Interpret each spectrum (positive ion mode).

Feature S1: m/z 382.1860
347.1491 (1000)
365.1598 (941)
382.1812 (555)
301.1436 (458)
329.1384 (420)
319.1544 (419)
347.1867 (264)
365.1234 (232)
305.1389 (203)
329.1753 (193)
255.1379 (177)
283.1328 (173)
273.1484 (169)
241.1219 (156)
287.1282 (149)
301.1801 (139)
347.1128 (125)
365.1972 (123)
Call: No annotation. tR 101 s.

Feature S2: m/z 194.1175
194.1175 (1000) C11H16NO2+ (precursor)
135.0440 (323) C8H7O2+ loss of C3H9N
176.1069 (124) C11H14NO+ loss of H2O
166.1227 (45) C10H16NO+ loss of CO
148.1117 (39) C10H14N+ loss of CH2O2
176.0701 (24)
107.0491 (21) C7H7O+ loss of C4H9NO
Call: C11H16NO2+; most likely C11H15NO2 as [M+H]+. No structure assigned. Confidence 0.85. tR 101 s.
Possible structures for C11H15NO2 [M+H]+ (probability): 14% 2-phenyl-2-(propylamino)acetic acid, CCCNC(C(=O)O)c1ccccc1 | 7% 2-phenyl-2-(trimethylazaniumyl)acetate, C[N+](C)(C)C(C(=O)[O-])c1ccccc1 | 79% none of these

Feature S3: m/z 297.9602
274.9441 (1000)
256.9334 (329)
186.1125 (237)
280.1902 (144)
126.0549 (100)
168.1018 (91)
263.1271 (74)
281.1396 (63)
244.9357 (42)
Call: Unassigned. tR 103 s.

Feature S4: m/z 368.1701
351.1440 (1000) C18H23O7+ loss of NH3
333.1328 (758) C18H21O6+ loss of H2O + NH3
333.1700 (542)
368.1702 (446) C18H26NO7+ (precursor)
305.1383 (420) C17H21O5+ loss of CH5NO2
287.1276 (393) C17H19O4+ loss of CH7NO3
315.1592 (382)
351.1809 (375)
315.1224 (331) C18H19O5+ loss of 2 H2O + NH3
287.1639 (288)
269.1530 (172)
259.1329 (152) C16H19O3+
305.1742 (142)
291.1230 (139) C16H19O5+ loss of C2H7NO2
269.1202 (130)
241.1218 (127) C16H17O2+
245.1171 (116) C15H17O3+
243.1381 (110) C16H19O2+
Call: C18H26NO7+; most likely C18H22O7 as [M+NH4]+. No structure assigned. Confidence 0.97. tR 105 s.

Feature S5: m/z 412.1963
377.1594 (1000) C20H25O7+ loss of H2O + NH3
395.1714 (713)
359.1486 (506) C20H23O6+ loss of 2 H2O + NH3
331.1535 (358) C19H23O5+ loss of CH7NO3
349.1643 (324) C19H25O6+ loss of CH5NO2
371.1479 (305)
313.1434 (225) C19H21O4+ loss of CH9NO4
271.1331 (182) C17H19O3+
341.1376 (182) C20H21O5+ loss of H9NO3
349.1275 (174) C18H21O7+ loss of C2H9NO
359.1863 (168)
317.1385 (167) C18H21O5+ loss of C2H9NO3
335.1497 (158) C18H23O6+ loss of C2H7NO2
377.1214 (155)
243.1382 (140) C16H19O2+
395.1320 (131)
295.1321 (127) C19H19O3+
371.1086 (124)
Call: C20H30NO8+; most likely C20H26O8 as [M+NH4]+. No structure assigned. Confidence 0.96. tR 109 s.

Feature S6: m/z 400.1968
365.1595 (1000) C19H25O7+ loss of H2O + NH3
359.1478 (713)
347.1483 (620) C19H23O6+ loss of 2 H2O + NH3
383.1741 (524)
319.1537 (416) C18H23O5+ loss of CH7NO3
365.1217 (290)
305.1379 (288) C17H21O5+ loss of C2H9NO3
301.1437 (283) C18H21O4+ loss of CH9NO4
337.1638 (278) C18H25O6+ loss of CH5NO2
347.1866 (265)
329.1380 (230) C19H21O5+ loss of H9NO3
351.1443 (226) C18H23O7+ loss of CH7NO
287.1277 (215) C17H19O4+
359.1083 (202)
383.1306 (195)
291.1226 (191) C16H19O5+
323.1486 (177) C17H23O6+ loss of C2H7NO2
259.1325 (163) C16H19O3+
Call: C19H30NO8+; most likely C19H26O8 as [M+NH4]+. No structure assigned. Confidence 0.95. tR 113 s.

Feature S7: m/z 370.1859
335.1487 (1000) C18H23O6+ loss of H2O + NH3
353.1594 (758) C18H25O7+ loss of NH3
289.1435 (464) C17H21O4+ loss of CH7NO3
317.1382 (463) C18H21O5+ loss of 2 H2O + NH3
307.1537 (376) C17H23O5+ loss of CH5NO2
335.1862 (258)
271.1338 (203) C17H19O3+ loss of CH9NO4
317.1747 (195)
335.1125 (171)
215.1433 (164) C15H19O+
243.1379 (164) C16H19O2+
293.1384 (164) C16H21O5+ loss of C2H7NO2
275.1279 (152) C16H19O4+ loss of C2H9NO3
229.1220 (149) C15H17O2+
353.1228 (147)
299.1278 (145) C18H19O4+ loss of H9NO3
271.1637 (139)
159.1170 (117) C12H15+
Call: C18H28NO7+; most likely C18H24O7 as [M+NH4]+. No structure assigned. Confidence 0.98. tR 117 s.

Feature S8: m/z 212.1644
212.1644 (1000) C12H22NO2+ (precursor)
166.1226 (287) C10H16NO+ loss of C2H6O
124.0757 (186) C7H10NO+ loss of C5H12O
84.0808 (105) C5H10N+
194.1170 (35)
138.1276 (34) C9H16N+ loss of C3H6O2
194.1542 (17) C12H20NO+ loss of H2O
Call: The ion is C12H22NO2+. Confidence 0.99. tR 119 s.

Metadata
Source given for the study: environmental samples
Mass spectrometer: Q Exactive
This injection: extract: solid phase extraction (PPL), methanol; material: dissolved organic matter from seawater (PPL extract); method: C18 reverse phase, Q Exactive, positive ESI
Dataset: Lab ETNP 2017 and 2018
Keywords: DOM, marine metabolomes
Repository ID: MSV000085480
